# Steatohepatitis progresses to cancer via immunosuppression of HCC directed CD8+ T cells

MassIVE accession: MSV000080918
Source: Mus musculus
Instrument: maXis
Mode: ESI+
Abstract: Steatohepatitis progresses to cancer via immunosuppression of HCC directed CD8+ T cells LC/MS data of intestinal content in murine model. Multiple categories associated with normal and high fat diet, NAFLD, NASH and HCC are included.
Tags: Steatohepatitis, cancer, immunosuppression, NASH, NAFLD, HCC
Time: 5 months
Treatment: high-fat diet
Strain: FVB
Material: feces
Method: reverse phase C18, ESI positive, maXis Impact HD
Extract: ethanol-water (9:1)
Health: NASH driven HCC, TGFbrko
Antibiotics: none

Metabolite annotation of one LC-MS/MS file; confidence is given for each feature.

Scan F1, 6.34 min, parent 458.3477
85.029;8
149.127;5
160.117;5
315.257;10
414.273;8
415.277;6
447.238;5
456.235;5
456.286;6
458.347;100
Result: acylcarnitine; CAR 18:1;O2; C25H47NO6; [M+H]+.
Peaks: 458.347 precursor; 85.029 C4H5O2+

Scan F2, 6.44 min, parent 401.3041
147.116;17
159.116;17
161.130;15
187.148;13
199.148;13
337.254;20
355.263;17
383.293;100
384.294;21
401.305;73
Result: The ion is C26H41O3+. (p = 1.00).
Peaks: 401.305 precursor; 383.293 C26H39O2+ (loss of H2O); 355.263 C24H35O2+ (loss of C2H6O); 337.254 C24H33O+ (loss of C2H8O2); 199.148 C15H19+; 187.148 C14H19+; 159.116 C12H15+; 147.116 C11H15+

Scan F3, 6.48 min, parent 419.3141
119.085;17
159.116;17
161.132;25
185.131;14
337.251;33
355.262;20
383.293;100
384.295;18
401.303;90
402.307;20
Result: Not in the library, but it fragments like a known compound (COC(=O)CCC(C)C1CCC2C3CC(=O)C4CC(O)CCC4(C)C3CCC12C) offset by +14.0157 = +CH2. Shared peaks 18, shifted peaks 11. Ion C26H43O4+, neutral C26H42O4. The scaffold is a hypothesis.
Peaks: 401.303 C26H41O3+ (loss of H2O); 383.293 C26H39O2+ (loss of 2 H2O); 161.132 C12H17+; 159.116 C12H15+; 119.085 C9H11+

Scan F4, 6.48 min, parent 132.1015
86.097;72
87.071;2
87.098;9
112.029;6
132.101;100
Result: Likely formula C6H13NO2 ([M+H]+, ion C6H14NO2+). (p = 0.99).
Possible structures for C6H13NO2 [M+H]+ (probability): Leucine, CC(C)CC(N)C(=O)O (0.45); Isoleucine, CCC(C)C(N)C(=O)O (0.09); none of these (0.46)
Peaks: 132.101 precursor; 86.097 C5H12N+ (loss of CH2O2)

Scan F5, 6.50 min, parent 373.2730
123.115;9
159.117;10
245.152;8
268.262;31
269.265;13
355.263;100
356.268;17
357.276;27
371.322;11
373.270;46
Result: The ion is C24H37O3+. (p = 0.99).
Peaks: 373.270 precursor; 355.263 C24H35O2+ (loss of H2O); 159.117 C12H15+

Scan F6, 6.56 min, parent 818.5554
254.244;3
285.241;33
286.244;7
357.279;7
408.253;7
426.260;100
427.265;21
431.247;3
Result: No confident match or formula.

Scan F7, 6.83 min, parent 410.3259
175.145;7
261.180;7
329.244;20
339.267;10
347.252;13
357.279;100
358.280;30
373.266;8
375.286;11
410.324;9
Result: The ion is C24H44NO4+. (p = 1.00).
Possible structures for C24H40O4 [M+NH4]+ (probability): Hyodeoxycholic acid, CC(CCC(=O)O)C1CCC2C3CC(O)C4CC(O)CCC4(C)C3CCC12C (0.07); Deoxycholic acid, CC(CCC(=O)O)C1CCC2C3CCC4CC(O)CCC4(C)C3CC(O)C12C (0.05); ChenoDeoxyCholic acid, CC(CCC(=O)O)C1CCC2C3C(O)CC4CC(O)CCC4(C)C3CCC12C (0.04); Isodeoxycholic acid, CC(CCC(=O)O)C1CCC2C3C(O)CC4CCCCC4(C)C3CC(O)C12C (0.03); none of these (0.81)
Peaks: 410.324 precursor; 357.279 C24H37O2+ (loss of 2 H2O + NH3); 339.267 C24H35O+ (loss of H9NO3)

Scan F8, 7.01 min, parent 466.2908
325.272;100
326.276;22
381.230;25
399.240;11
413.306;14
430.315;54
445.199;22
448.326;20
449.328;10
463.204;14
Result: LPE 17:1, C22H44NO7P, [M+H]+; lysophosphatidylethanolamine by its class-specific fragments.
Peaks: 325.272 C20H37O3+

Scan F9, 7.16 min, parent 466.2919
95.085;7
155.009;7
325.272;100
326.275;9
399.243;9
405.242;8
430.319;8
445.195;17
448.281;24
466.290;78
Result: lysophosphatidylethanolamine; LPE 17:1; C22H44NO7P; [M+H]+.
Peaks: 466.290 precursor; 448.281 C22H43NO6P+ (loss of H2O); 405.242 C20H38O6P+ (loss of C2H7NO); 325.272 C20H37O3+; 95.085 C7H11+

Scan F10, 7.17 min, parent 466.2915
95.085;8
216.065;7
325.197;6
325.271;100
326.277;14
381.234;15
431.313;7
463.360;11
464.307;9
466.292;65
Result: Lipid: LPE 17:1 (C22H44NO7P, [M+H]+).
Peaks: 466.292 precursor; 95.085 C7H11+

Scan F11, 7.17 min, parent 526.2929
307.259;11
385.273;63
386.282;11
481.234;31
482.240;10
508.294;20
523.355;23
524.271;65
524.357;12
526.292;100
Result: lysophosphatidylethanolamine; LPE 22:6; C27H44NO7P; [M+H]+.
Peaks: 526.292 precursor; 481.234 C25H38O7P+ (loss of C2H7N); 386.282 C21H41NO3P+; 385.273 C25H37O3+

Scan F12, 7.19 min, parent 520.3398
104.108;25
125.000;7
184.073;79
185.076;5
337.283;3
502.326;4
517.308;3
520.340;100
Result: Lipid: LPC 18:2 (C26H50NO7P, [M+H]+).
Peaks: 520.340 precursor; 502.326 C26H49NO6P+ (loss of H2O); 184.073 C5H15NO4P+; 125.000 C2H6O4P+; 104.108 C5H14NO+

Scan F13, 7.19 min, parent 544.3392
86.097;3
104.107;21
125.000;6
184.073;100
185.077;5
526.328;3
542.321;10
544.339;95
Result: lysophosphatidylcholine; LPC 20:4; C28H50NO7P; [M+H]+. The chain is known only by its carbons and double bonds.
Peaks: 544.339 precursor; 184.073 C5H15NO4P+; 125.000 C2H6O4P+; 104.107 C5H14NO+

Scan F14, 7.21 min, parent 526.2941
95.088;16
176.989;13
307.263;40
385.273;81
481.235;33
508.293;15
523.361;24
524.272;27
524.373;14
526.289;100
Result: The ion is best explained as C27H45NO7P+.
Peaks: 526.289 precursor; 481.235 C25H38O7P+ (loss of C2H7N); 385.273 C25H37O3+; 307.263 C20H35O2+

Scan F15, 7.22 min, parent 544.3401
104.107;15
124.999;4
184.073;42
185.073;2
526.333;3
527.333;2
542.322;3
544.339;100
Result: [M+H]+ of LPC 20:4, C28H50NO7P (rule-based lipid annotation).
Peaks: 544.339 precursor; 184.073 C5H15NO4P+; 124.999 C2H6O4P+; 104.107 C5H14NO+

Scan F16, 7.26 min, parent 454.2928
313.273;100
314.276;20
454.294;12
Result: LPE 16:0, C21H44NO7P, [M+H]+; lysophosphatidylethanolamine by its class-specific fragments. The spectrum gives chain length, not branching or attachment site.
Peaks: 454.294 precursor; 313.273 C19H37O3+

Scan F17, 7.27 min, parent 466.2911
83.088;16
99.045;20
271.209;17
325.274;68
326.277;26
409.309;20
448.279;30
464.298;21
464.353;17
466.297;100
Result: Fragments are those of a lysophosphatidylethanolamine. Mass fits LPE 17:1, C22H44NO7P, as [M+H]+. Double-bond position and branching are not determined.
Peaks: 466.297 precursor; 325.274 C20H37O3+

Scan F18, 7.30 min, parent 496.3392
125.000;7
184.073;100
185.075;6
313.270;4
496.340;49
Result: The ion is C24H51NO7P+. (p = 0.99).
Peaks: 496.340 precursor; 184.073 C5H15NO4P+; 125.000 C2H6O4P+

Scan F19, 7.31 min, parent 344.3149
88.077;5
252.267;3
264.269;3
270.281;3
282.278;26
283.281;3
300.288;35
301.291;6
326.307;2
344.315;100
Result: Likely formula C20H41NO3 ([M+H]+, ion C20H42NO3+). (p = 0.73).
Possible structures for C20H41NO3 [M+H]+ (probability): 4-(hydroxymethyl)-2-methyl-6-tetradecyl-1,3-oxazinan-5-ol, CCCCCCCCCCCCCCC1OC(C)NC(CO)C1O (0.10); none of these (0.90)
Peaks: 344.315 precursor; 326.307 C20H40NO2+ (loss of H2O); 300.288 C18H38NO2+ (loss of C2H4O); 282.278 C18H36NO+ (loss of C2H6O2); 270.281 C17H36NO+ (loss of C3H6O2); 264.269 C18H34N+ (loss of C2H8O3)

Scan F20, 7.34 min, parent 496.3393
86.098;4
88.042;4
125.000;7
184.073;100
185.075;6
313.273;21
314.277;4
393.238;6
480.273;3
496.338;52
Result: The ion is C24H51NO7P+. (p = 1.00).
Peaks: 496.338 precursor; 393.238 C19H38O6P+; 313.273 C19H37O3+; 184.073 C5H15NO4P+; 125.000 C2H6O4P+

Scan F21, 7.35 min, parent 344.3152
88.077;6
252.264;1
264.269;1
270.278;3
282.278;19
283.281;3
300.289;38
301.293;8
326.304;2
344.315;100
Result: Likely formula C20H41NO3 ([M+H]+, ion C20H42NO3+). (p = 0.74).
Possible structures for C20H41NO3 [M+H]+ (probability): 4-(hydroxymethyl)-2-methyl-6-tetradecyl-1,3-oxazinan-5-ol, CCCCCCCCCCCCCCC1OC(C)NC(CO)C1O (0.10); none of these (0.90)
Peaks: 344.315 precursor; 326.304 C20H40NO2+ (loss of H2O); 300.289 C18H38NO2+ (loss of C2H4O); 282.278 C18H36NO+ (loss of C2H6O2); 270.278 C17H36NO+ (loss of C3H6O2); 88.077 C4H10NO+

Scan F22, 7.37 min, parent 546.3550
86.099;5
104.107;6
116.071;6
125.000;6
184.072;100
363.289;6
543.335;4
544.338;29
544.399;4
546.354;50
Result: Lipid: LPC 20:3 (C28H52NO7P, [M+H]+).
Peaks: 546.354 precursor; 363.289 C23H39O3+; 184.072 C5H15NO4P+; 125.000 C2H6O4P+; 116.071 C5H10NO2+; 104.107 C5H14NO+

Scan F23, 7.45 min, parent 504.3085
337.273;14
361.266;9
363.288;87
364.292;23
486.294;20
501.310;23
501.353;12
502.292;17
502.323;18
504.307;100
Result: LPE 20:3, C25H46NO7P, [M+H]+; lysophosphatidylethanolamine by its class-specific fragments.
Peaks: 504.307 precursor; 363.288 C23H39O3+; 337.273 C21H37O3+

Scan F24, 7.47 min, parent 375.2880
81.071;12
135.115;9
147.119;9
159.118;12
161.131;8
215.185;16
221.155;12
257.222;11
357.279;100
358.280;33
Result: The ion is C24H39O3+. (p = 1.00).
Peaks: 357.279 C24H37O2+ (loss of H2O); 221.155 C14H21O2+; 159.118 C12H15+

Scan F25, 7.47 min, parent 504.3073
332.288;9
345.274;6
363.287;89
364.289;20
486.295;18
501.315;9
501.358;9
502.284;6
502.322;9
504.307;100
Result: The ion is C25H47NO7P+. (p = 0.99).
Peaks: 504.307 precursor; 363.287 C23H39O3+

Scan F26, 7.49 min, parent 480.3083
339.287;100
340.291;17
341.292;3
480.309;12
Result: [M+H]+ of LPE 18:1, C23H46NO7P (rule-based lipid annotation).

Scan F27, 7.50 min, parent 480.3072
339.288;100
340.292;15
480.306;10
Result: Fragments are those of a lysophosphatidylethanolamine. Mass fits LPE 18:1, C23H46NO7P, as [M+H]+.
Peaks: 480.306 precursor; 339.288 C21H39O3+

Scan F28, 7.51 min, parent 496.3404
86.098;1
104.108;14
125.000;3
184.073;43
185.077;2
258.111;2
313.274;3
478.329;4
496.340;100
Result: Level 3: LPC 16:0 | C24H50NO7P | [M+H]+.
Peaks: 496.340 precursor; 478.329 C24H49NO6P+ (loss of H2O); 313.274 C19H37O3+; 258.111 C8H21NO6P+; 184.073 C5H15NO4P+; 125.000 C2H6O4P+; 104.108 C5H14NO+

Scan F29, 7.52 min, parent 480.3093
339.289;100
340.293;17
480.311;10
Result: Lipid: LPE 18:1 (C23H46NO7P, [M+H]+).
Peaks: 480.311 precursor; 339.289 C21H39O3+

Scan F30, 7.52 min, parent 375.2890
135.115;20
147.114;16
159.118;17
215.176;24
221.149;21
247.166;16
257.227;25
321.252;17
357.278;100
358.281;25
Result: The ion is C24H39O3+. (p = 1.00).
Peaks: 357.278 C24H37O2+ (loss of H2O); 257.227 C19H29+; 159.118 C12H15+
